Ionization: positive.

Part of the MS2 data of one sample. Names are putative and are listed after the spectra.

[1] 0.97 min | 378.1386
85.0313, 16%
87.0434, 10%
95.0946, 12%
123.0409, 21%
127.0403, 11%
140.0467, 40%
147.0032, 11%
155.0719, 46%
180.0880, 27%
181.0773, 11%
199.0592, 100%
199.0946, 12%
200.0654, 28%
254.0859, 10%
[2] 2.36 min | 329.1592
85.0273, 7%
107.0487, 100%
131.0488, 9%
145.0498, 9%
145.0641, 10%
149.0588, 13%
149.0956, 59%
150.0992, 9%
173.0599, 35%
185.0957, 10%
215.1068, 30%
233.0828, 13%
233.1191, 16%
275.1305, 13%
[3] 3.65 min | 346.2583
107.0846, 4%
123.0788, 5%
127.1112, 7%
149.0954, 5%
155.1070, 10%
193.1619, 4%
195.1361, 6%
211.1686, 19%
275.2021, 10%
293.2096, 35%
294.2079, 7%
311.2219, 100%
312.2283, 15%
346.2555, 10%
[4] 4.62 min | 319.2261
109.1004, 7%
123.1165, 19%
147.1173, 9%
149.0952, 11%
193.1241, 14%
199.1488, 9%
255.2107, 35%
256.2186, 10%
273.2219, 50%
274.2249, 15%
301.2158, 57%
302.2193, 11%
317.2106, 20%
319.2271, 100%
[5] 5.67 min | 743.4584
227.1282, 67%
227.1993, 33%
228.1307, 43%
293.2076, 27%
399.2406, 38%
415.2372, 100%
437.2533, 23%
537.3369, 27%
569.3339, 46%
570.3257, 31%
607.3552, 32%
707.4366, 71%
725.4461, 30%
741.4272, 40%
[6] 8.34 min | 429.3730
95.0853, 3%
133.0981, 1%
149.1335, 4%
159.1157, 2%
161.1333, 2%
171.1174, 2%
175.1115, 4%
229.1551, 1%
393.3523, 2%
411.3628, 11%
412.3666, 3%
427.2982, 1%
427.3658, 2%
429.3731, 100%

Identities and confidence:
1 (378.1386): Ion formula C15H24NO10+; adduct and structure open. Confidence 0.96.
Assigned peaks: 87.0434 C4H7O2+ | 140.0467 C7H8O3+• | 155.0719 C11H9N+• | 199.0592 C9H11O5+ loss of C6H13NO5 | 254.0859 C8H16NO8+ loss of C7H8O2
2 (329.1592): Ion C16H25O7+, likely [M+H]+ of C16H24O7; structure open. Confidence 1.00.
Chance of each structure for C16H24O7 [M+H]+: Rhododendrin, CC(CCc1ccc(O)cc1)OC1OC(CO)C(O)C(O)C1O, p=0.47 | CC(O)CCc1ccc(OC2OC(CO)C(O)C(O)C2O)cc1, p=0.10 | other, p=0.43
Assigned peaks: 85.0273 C4H5O2+ | 107.0487 C7H7O+ | 131.0488 C9H7O+ loss of C7H18O6 | 145.0498 C6H9O4+ loss of C10H16O3 | 145.0641 C10H9O+ loss of C6H16O6 | 149.0588 C9H9O2+ loss of C7H16O5 | 149.0956 C10H13O+ loss of C6H12O6 | 173.0599 C11H9O2+ loss of C5H16O5 | 185.0957 C13H13O+ loss of C3H12O6 | 215.1068 C14H15O2+ loss of C2H10O5
3 (346.2583): Ion C18H36NO5+, likely [M+NH4]+ of C18H32O5; structure open. Confidence 0.96.
Assigned peaks: 107.0846 C8H11+ | 127.1112 C8H15O+ | 149.0954 C10H13O+ loss of C8H23NO4 | 155.1070 C9H15O2+ loss of C9H21NO3 | 211.1686 C13H23O2+ loss of C5H13NO3 | 293.2096 C18H29O3+ loss of 2 H2O + NH3 | 311.2219 C18H31O4+ loss of H2O + NH3 | 346.2555 C18H36NO5+ (precursor)
4 (319.2261): Ion formula C20H31O3+; adduct and structure open. Confidence 1.00.
Assigned peaks: 109.1004 C8H13+ | 123.1165 C9H15+ loss of C11H16O3 | 147.1173 C11H15+ loss of C9H16O3 | 149.0952 C10H13O+ loss of C10H18O2 | 255.2107 C19H27+ loss of CH2O2 + H2O | 256.2186 C19H28+• | 273.2219 C19H29O+ loss of CH2O2 | 301.2158 C20H29O2+ loss of H2O | 319.2271 C20H31O3+ (precursor)
5 (743.4584): Formula only (level 4): C39H57F3N8O3, [M+H]+.
Assigned peaks: 227.1282 C13H15N4+ | 227.1993 C14H27O2+ | 707.4366 C39H54F3N8O+ loss of 2 H2O | 725.4461 C39H56F3N8O2+ loss of H2O
6 (429.3730): Ion formula C29H49O2+; adduct and structure open.
Assigned peaks: 95.0853 C7H11+ | 159.1157 C12H15+ | 171.1174 C13H15+ | 175.1115 C12H15O+ | 393.3523 C29H45+ loss of 2 H2O | 411.3628 C29H47O+ loss of H2O
